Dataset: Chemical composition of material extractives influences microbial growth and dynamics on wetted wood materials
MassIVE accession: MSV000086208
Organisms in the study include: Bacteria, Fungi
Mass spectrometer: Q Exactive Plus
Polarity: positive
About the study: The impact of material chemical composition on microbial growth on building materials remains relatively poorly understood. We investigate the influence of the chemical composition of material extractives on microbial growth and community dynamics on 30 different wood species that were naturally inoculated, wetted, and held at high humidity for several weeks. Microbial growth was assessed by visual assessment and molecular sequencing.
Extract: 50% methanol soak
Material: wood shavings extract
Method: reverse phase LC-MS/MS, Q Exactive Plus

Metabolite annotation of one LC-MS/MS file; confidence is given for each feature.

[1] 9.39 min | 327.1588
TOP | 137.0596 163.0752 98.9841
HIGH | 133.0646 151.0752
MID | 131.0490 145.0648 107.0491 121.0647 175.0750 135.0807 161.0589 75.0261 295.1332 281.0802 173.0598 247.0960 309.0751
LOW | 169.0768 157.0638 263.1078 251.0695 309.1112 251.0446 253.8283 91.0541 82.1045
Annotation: The ion is C20H23O4+.
Candidates, with the chance of each: Secoisolariciresinol, COc1cc(CC(CO)C(CO)Cc2ccc(O)c(OC)c2)ccc1O as [M+H-2H2O]+ (30%) | CC=Cc1cc(OC)c2c(c1)C(C)C(c1ccc(O)c(OC)c1)O2 as [M+H]+ (5%) | none of these (65%)
Assigned peaks: 295.1332 = C19H19O3+ (loss of CH4O) | 247.0960 = C14H15O4+ (loss of C6H8) | 175.0750 = C11H11O2+ | 173.0598 = C11H9O2+ | 163.0752 = C10H11O2+ | 161.0589 = C10H9O2+ | 151.0752 = C9H11O2+ | 145.0648 = C10H9O+ | 137.0596 = C8H9O2+ | 135.0807 = C9H11O+ | 133.0646 = C9H9O+ | 131.0490 = C9H7O+ | 121.0647 = C8H9O+ | 107.0491 = C7H7O+

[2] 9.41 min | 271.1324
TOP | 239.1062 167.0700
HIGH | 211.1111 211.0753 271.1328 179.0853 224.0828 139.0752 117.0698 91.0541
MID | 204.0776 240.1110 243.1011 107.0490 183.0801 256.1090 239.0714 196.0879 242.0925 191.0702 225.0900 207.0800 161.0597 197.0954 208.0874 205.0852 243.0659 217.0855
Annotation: The ion is C17H19O3+.
Candidates for C17H18O3 [M+H]+, with the chance of each: dalbergiphenol, C=CC(c1ccccc1)c1cc(O)c(OC)cc1OC (15%) | none of these (85%)
Assigned peaks: 271.1328 = C17H19O3+ precursor | 243.1011 = C15H15O3+ (loss of C2H4) | 239.1062 = C16H15O2+ (loss of CH4O) | 225.0900 = C15H13O2+ (loss of C2H6O) | 217.0855 = C13H13O3+ (loss of C4H6) | 211.1111 = C15H15O+ (loss of C2H4O2) | 211.0753 = C14H11O2+ (loss of C3H8O) | 207.0800 = C15H11O+ (loss of C2H8O2) | 205.0852 = C12H13O3+ (loss of C5H6) | 197.0954 = C14H13O+ (loss of C3H6O2) | 191.0702 = C11H11O3+ (loss of C6H8) | 183.0801 = C13H11O+ (loss of C4H8O2) | 179.0853 = C14H11+ (loss of C3H8O3) | 167.0700 = C9H11O3+ | 161.0597 = C10H9O2+ | 139.0752 = C8H11O2+ | 117.0698 = C9H9+ | 107.0490 = C7H7O+ | 91.0541 = C7H7+

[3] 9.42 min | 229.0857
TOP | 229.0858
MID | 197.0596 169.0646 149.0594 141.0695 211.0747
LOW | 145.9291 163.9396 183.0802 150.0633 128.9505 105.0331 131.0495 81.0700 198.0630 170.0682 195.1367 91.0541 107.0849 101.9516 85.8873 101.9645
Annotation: The ion is C14H13O3+.
Assigned peaks: 229.0858 = C14H13O3+ precursor | 211.0747 = C14H11O2+ (loss of H2O) | 197.0596 = C13H9O2+ (loss of CH4O) | 183.0802 = C13H11O+ (loss of CH2O2) | 169.0646 = C12H9O+ (loss of C2H4O2) | 149.0594 = C9H9O2+ (loss of C5H4O) | 141.0695 = C11H9+ (loss of C3H4O3) | 131.0495 = C9H7O+ (loss of C5H6O2) | 105.0331 = C7H5O+ | 91.0541 = C7H7+ | 81.0700 = C6H9+

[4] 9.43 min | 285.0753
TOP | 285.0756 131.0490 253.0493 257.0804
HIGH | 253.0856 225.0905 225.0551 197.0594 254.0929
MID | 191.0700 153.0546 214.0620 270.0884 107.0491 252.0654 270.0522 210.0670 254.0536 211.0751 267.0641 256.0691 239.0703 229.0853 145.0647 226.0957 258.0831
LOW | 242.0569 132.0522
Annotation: The ion is C16H13O5+.
Assigned peaks: 285.0756 = C16H13O5+ precursor | 267.0641 = C16H11O4+ (loss of H2O) | 257.0804 = C15H13O4+ (loss of CO) | 253.0493 = C15H9O4+ (loss of CH4O) | 239.0703 = C15H11O3+ (loss of CH2O2) | 229.0853 = C14H13O3+ (loss of C2O2) | 225.0551 = C14H9O3+ (loss of C2H4O2) | 211.0751 = C14H11O2+ (loss of C2H2O3) | 197.0594 = C13H9O2+ (loss of C3H4O3) | 153.0546 = C8H9O3+ | 145.0647 = C10H9O+ | 131.0490 = C9H7O+ | 107.0491 = C7H7O+

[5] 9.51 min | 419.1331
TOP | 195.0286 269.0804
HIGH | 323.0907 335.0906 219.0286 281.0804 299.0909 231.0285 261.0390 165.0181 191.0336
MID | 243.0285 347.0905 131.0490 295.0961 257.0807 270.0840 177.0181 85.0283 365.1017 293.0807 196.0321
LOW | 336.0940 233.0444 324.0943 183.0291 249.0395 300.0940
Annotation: Ion C21H23O9+, likely [M+H]+ of C21H22O9; structure open.
Candidates for C21H22O9 [M+H]+, with the chance of each: O=C1CC(c2ccccc2)Oc2cc(O)c(C3OC(CO)C(O)C(O)C3O)c(O)c21 (in silico) (18%) | O=C1CC(c2ccccc2)Oc2c1c(O)cc(O)c2C1OC(CO)C(O)C(O)C1O (3%) | none of these (79%)
Assigned peaks: 365.1017 = C21H17O6+ (loss of 3 H2O) | 347.0905 = C21H15O5+ (loss of H8O4) | 335.0906 = C20H15O5+ (loss of CH8O4) | 323.0907 = C19H15O5+ (loss of C2H8O4) | 299.0909 = C17H15O5+ | 295.0961 = C18H15O4+ | 293.0807 = C18H13O4+ | 281.0804 = C17H13O4+ | 269.0804 = C16H13O4+ | 261.0390 = C13H9O6+ | 257.0807 = C15H13O4+ | 243.0285 = C13H7O5+ | 231.0285 = C12H7O5+ | 219.0286 = C11H7O5+ | 195.0286 = C9H7O5+ | 191.0336 = C10H7O4+ | 177.0181 = C9H5O4+ | 165.0181 = C8H5O4+ | 131.0490 = C9H7O+ | 85.0283 = C4H5O2+

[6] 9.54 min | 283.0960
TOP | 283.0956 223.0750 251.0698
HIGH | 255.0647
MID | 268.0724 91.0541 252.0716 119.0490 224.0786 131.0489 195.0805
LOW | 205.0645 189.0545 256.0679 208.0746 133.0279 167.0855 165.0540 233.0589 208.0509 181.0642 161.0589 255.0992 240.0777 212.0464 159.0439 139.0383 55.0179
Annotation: The ion is C17H15O4+.
Assigned peaks: 283.0956 = C17H15O4+ precursor | 255.0647 = C15H11O4+ (loss of C2H4) | 251.0698 = C16H11O3+ (loss of CH4O) | 223.0750 = C15H11O2+ (loss of C2H4O2) | 205.0645 = C15H9O+ (loss of C2H6O3) | 195.0805 = C14H11O+ (loss of C3H4O3) | 189.0545 = C11H9O3+ (loss of C6H6O) | 131.0489 = C9H7O+ | 119.0490 = C8H7O+ | 91.0541 = C7H7+

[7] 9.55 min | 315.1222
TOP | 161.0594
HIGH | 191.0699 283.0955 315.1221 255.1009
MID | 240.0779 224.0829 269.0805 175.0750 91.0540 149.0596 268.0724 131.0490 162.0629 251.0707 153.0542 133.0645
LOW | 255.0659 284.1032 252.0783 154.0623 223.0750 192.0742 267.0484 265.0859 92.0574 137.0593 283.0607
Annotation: The ion is C18H19O5+.
Assigned peaks: 315.1221 = C18H19O5+ precursor | 283.0955 = C17H15O4+ (loss of CH4O) | 269.0805 = C16H13O4+ (loss of C2H6O) | 255.1009 = C16H15O3+ (loss of C2H4O2) | 251.0707 = C16H11O3+ (loss of C2H8O2) | 191.0699 = C11H11O3+ | 175.0750 = C11H11O2+ | 161.0594 = C10H9O2+ | 153.0542 = C8H9O3+ | 149.0596 = C9H9O2+ | 133.0645 = C9H9O+ | 131.0490 = C9H7O+ | 91.0540 = C7H7+

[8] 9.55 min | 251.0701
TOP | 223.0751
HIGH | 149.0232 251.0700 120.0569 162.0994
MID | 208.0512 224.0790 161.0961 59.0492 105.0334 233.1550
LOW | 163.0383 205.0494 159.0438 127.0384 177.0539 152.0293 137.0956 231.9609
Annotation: The ion is C16H11O3+. May be an in-source fragment.
Assigned peaks: 251.0700 = C16H11O3+ precursor | 223.0751 = C15H11O2+ (loss of CO) | 149.0232 = C8H5O3+ | 105.0334 = C7H5O+

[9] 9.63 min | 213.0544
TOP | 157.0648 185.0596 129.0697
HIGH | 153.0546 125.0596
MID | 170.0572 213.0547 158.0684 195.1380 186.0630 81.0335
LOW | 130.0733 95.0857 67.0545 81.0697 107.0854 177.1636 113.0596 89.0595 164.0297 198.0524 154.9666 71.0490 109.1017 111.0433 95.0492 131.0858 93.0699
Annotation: The ion is C13H9O3+.
Assigned peaks: 213.0547 = C13H9O3+ precursor | 185.0596 = C12H9O2+ (loss of CO) | 157.0648 = C11H9O+ (loss of C2O2) | 129.0697 = C10H9+ (loss of C3O3) | 81.0335 = C5H5O+

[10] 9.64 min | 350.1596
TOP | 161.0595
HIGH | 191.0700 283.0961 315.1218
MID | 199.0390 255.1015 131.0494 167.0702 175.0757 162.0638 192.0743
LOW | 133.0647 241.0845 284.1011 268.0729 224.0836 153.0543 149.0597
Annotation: Ion C18H24NO6+, likely [M+NH4]+ of C18H20O6; structure open.
Assigned peaks: 315.1218 = C18H19O5+ (loss of H2O + NH3) | 283.0961 = C17H15O4+ (loss of CH9NO2) | 255.1015 = C16H15O3+ (loss of C2H9NO3) | 191.0700 = C11H11O3+ | 175.0757 = C11H11O2+ | 167.0702 = C9H11O3+ | 161.0595 = C10H9O2+ | 131.0494 = C9H7O+

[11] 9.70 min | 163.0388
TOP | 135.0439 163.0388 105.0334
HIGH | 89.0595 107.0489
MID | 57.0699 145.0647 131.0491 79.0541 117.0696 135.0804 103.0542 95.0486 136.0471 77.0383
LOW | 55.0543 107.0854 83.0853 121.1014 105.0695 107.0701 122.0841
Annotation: The ion is C9H7O3+.
Assigned peaks: 163.0388 = C9H7O3+ precursor | 135.0439 = C8H7O2+ (loss of CO) | 107.0489 = C7H7O+ (loss of C2O2) | 105.0334 = C7H5O+ (loss of C2H2O2) | 79.0541 = C6H7+ (loss of C3O3) | 77.0383 = C6H5+ (loss of C3H2O3)

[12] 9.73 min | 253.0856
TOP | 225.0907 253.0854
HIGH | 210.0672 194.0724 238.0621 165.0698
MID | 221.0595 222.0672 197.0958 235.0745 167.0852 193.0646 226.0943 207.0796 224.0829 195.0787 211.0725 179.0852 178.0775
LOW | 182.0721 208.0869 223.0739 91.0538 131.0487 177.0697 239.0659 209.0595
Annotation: The ion is C16H13O3+.
Assigned peaks: 253.0854 = C16H13O3+ precursor | 235.0745 = C16H11O2+ (loss of H2O) | 225.0907 = C15H13O2+ (loss of CO) | 221.0595 = C15H9O2+ (loss of CH4O) | 207.0796 = C15H11O+ (loss of CH2O2) | 197.0958 = C14H13O+ (loss of C2O2) | 193.0646 = C14H9O+ (loss of C2H4O2) | 179.0852 = C14H11+ (loss of C2H2O3) | 167.0852 = C13H11+ (loss of C3H2O3) | 165.0698 = C13H9+ (loss of C3H4O3)

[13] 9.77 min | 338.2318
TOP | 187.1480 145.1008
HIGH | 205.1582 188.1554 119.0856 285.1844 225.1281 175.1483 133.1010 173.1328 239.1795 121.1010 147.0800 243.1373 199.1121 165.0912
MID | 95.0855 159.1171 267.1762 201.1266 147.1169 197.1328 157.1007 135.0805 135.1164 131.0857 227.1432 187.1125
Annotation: Ion C19H32NO4+, likely [M+NH4]+ of C19H28O4; structure open.
Assigned peaks: 285.1844 = C19H25O2+ (loss of 2 H2O + NH3) | 267.1762 = C19H23O+ (loss of H9NO3) | 243.1373 = C16H19O2+ (loss of C3H13NO2) | 239.1795 = C18H23+ (loss of CH9NO4) | 227.1432 = C16H19O+ | 225.1281 = C16H17O+ | 205.1582 = C14H21O+ | 187.1480 = C14H19+ | 175.1483 = C13H19+ | 173.1328 = C13H17+ | 165.0912 = C10H13O2+ | 159.1171 = C12H15+ | 157.1007 = C12H13+ | 147.1169 = C11H15+ | 147.0800 = C10H11O+ | 145.1008 = C11H13+ | 135.1164 = C10H15+ | 135.0805 = C9H11O+ | 133.1010 = C10H13+ | 131.0857 = C10H11+ | 121.1010 = C9H13+ | 119.0856 = C9H11+ | 95.0855 = C7H11+

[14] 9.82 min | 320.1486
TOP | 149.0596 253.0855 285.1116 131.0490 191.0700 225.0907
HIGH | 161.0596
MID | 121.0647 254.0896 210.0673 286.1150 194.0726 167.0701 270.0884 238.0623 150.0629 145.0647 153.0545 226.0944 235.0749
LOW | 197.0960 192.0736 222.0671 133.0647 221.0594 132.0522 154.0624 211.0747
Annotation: Ion C17H22NO5+, likely [M+NH4]+ of C17H18O5; structure open.
Assigned peaks: 285.1116 = C17H17O4+ (loss of H2O + NH3) | 253.0855 = C16H13O3+ (loss of CH9NO2) | 235.0749 = C16H11O2+ (loss of CH11NO3) | 225.0907 = C15H13O2+ (loss of C2H9NO3) | 191.0700 = C11H11O3+ | 167.0701 = C9H11O3+ | 161.0596 = C10H9O2+ | 153.0545 = C8H9O3+ | 149.0596 = C9H9O2+ | 145.0647 = C10H9O+ | 131.0490 = C9H7O+ | 121.0647 = C8H9O+

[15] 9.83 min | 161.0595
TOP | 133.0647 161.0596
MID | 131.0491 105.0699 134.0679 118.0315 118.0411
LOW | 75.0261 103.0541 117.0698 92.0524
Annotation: The ion is C10H9O2+.
Assigned peaks: 161.0596 = C10H9O2+ precursor | 133.0647 = C9H9O+ (loss of CO) | 131.0491 = C9H7O+ (loss of CH2O) | 105.0699 = C8H9+ (loss of C2O2)

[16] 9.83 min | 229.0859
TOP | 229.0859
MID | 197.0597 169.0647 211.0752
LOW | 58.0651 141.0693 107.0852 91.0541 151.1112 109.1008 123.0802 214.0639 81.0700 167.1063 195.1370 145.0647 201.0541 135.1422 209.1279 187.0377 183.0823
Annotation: The ion is C14H13O3+.
Candidates for C14H12O3 [M+H]+, with the chance of each: 2-benzyl-5-methoxycyclohexa-2,5-diene-1,4-dione, COC1=CC(=O)C(Cc2ccccc2)=CC1=O (6%) | Xanthyletin, CC1(C)C=Cc2cc3ccc(=O)oc3cc2O1 (4%) | none of these (90%)
Assigned peaks: 229.0859 = C14H13O3+ precursor | 211.0752 = C14H11O2+ (loss of H2O) | 201.0541 = C12H9O3+ (loss of C2H4) | 197.0597 = C13H9O2+ (loss of CH4O) | 187.0377 = C11H7O3+ (loss of C3H6) | 183.0823 = C13H11O+ (loss of CH2O2) | 169.0647 = C12H9O+ (loss of C2H4O2) | 145.0647 = C10H9O+ (loss of C4H4O2) | 141.0693 = C11H9+ (loss of C3H4O3) | 91.0541 = C7H7+ | 81.0700 = C6H9+

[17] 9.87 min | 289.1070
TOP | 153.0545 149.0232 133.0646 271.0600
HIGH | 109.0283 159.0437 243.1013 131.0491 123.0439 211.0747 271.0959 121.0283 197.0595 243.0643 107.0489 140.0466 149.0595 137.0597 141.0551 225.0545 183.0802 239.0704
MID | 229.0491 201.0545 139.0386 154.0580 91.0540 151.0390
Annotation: The ion is C16H17O5+.
Assigned peaks: 271.0959 = C16H15O4+ (loss of H2O) | 243.1013 = C15H15O3+ (loss of CH2O2) | 243.0643 = C14H11O4+ (loss of C2H6O) | 239.0704 = C15H11O3+ (loss of CH6O2) | 229.0491 = C13H9O4+ (loss of C3H8O) | 225.0545 = C14H9O3+ (loss of C2H8O2) | 211.0747 = C14H11O2+ (loss of C2H6O3) | 201.0545 = C12H9O3+ (loss of C4H8O2) | 197.0595 = C13H9O2+ (loss of C3H8O3) | 183.0802 = C13H11O+ | 159.0437 = C10H7O2+ | 153.0545 = C8H9O3+ | 151.0390 = C8H7O3+ | 149.0595 = C9H9O2+ | 149.0232 = C8H5O3+ | 141.0551 = C7H9O3+ | 139.0386 = C7H7O3+ | 137.0597 = C8H9O2+ | 133.0646 = C9H9O+ | 131.0491 = C9H7O+ | 123.0439 = C7H7O2+ | 121.0283 = C7H5O2+ | 109.0283 = C6H5O2+ | 107.0489 = C7H7O+ | 91.0540 = C7H7+

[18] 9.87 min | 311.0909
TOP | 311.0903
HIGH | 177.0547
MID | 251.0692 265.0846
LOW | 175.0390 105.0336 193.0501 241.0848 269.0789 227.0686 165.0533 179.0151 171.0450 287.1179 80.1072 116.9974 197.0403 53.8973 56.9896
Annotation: The ion is C16H16NaO5+. Another ion of the same compound would help confirm this.
Assigned peaks: 311.0903 = C16H16NaO5+ precursor | 269.0789 = C14H14NaO4+ (loss of C2H2O) | 265.0846 = C15H14NaO3+ (loss of CH2O2) | 197.0403 = C7H10NaO5+ | 193.0501 = C10H9O4+ | 177.0547 = C10H9O3+ | 175.0390 = C10H7O3+ | 171.0450 = C11H7O2+ | 105.0336 = C7H5O+

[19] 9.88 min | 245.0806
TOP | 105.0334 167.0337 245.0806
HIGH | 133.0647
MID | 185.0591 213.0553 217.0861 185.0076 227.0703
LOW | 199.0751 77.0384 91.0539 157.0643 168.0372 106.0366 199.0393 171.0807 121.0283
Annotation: The ion is C14H13O4+.
Assigned peaks: 245.0806 = C14H13O4+ precursor | 227.0703 = C14H11O3+ (loss of H2O) | 217.0861 = C13H13O3+ (loss of CO) | 213.0553 = C13H9O3+ (loss of CH4O) | 185.0591 = C12H9O2+ (loss of C2H4O2) | 167.0337 = C8H7O4+ (loss of C6H6) | 133.0647 = C9H9O+ | 105.0334 = C7H5O+

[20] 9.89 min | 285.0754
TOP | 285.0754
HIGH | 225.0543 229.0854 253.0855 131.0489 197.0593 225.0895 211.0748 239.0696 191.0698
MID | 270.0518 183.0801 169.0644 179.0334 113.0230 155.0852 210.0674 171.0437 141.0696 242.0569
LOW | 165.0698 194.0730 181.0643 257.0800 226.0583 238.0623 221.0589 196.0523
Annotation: Ion C16H13O5+, likely [M+H]+ of C16H12O5; structure open.
Assigned peaks: 285.0754 = C16H13O5+ precursor | 257.0800 = C15H13O4+ (loss of CO) | 239.0696 = C15H11O3+ (loss of CH2O2) | 229.0854 = C14H13O3+ (loss of C2O2) | 225.0543 = C14H9O3+ (loss of C2H4O2) | 221.0589 = C15H9O2+ (loss of CH2O2 + H2O) | 211.0748 = C14H11O2+ (loss of C2H2O3) | 197.0593 = C13H9O2+ (loss of C3H4O3) | 183.0801 = C13H11O+ | 181.0643 = C13H9O+ | 179.0334 = C9H7O4+ | 171.0437 = C11H7O2+ | 169.0644 = C12H9O+ | 165.0698 = C13H9+ | 155.0852 = C12H11+ | 141.0696 = C11H9+ | 131.0489 = C9H7O+ | 113.0230 = C5H5O3+

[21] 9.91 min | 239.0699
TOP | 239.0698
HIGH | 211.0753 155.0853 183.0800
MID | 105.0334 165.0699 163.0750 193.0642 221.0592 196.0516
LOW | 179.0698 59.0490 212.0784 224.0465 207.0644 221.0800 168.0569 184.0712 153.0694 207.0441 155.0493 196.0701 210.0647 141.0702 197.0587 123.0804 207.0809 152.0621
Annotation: The ion is C15H11O3+.
Candidates for C15H10O3 [M+H]+, with the chance of each: 1-Hydroxy-2-methylanthraquinone, Cc1ccc2c(c1O)C(=O)c1ccccc1C2=O (4%) | Pachybasin, Cc1cc(O)c2c(c1)C(=O)c1ccccc1C2=O (3%) | O=C1C2=C(C(=O)c3ccccc31)C1CC=CC1O2 (3%) | none of these (90%)
Assigned peaks: 239.0698 = C15H11O3+ precursor | 221.0592 = C15H9O2+ (loss of H2O) | 211.0753 = C14H11O2+ (loss of CO) | 193.0642 = C14H9O+ (loss of CH2O2) | 183.0800 = C13H11O+ (loss of C2O2) | 165.0699 = C13H9+ (loss of C2H2O3) | 155.0853 = C12H11+ (loss of C3O3) | 153.0694 = C12H9+ (loss of C3H2O3) | 105.0334 = C7H5O+

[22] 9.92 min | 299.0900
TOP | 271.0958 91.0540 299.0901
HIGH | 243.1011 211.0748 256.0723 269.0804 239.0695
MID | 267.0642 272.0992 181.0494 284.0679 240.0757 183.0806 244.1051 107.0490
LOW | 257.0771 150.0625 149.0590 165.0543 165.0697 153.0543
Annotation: The ion is C17H15O5+.
Assigned peaks: 299.0901 = C17H15O5+ precursor | 271.0958 = C16H15O4+ (loss of CO) | 269.0804 = C16H13O4+ (loss of CH2O) | 267.0642 = C16H11O4+ (loss of CH4O) | 243.1011 = C15H15O3+ (loss of C2O2) | 239.0695 = C15H11O3+ (loss of C2H4O2) | 211.0748 = C14H11O2+ (loss of C3H4O3) | 183.0806 = C13H11O+ | 181.0494 = C9H9O4+ | 107.0490 = C7H7O+ | 91.0540 = C7H7+
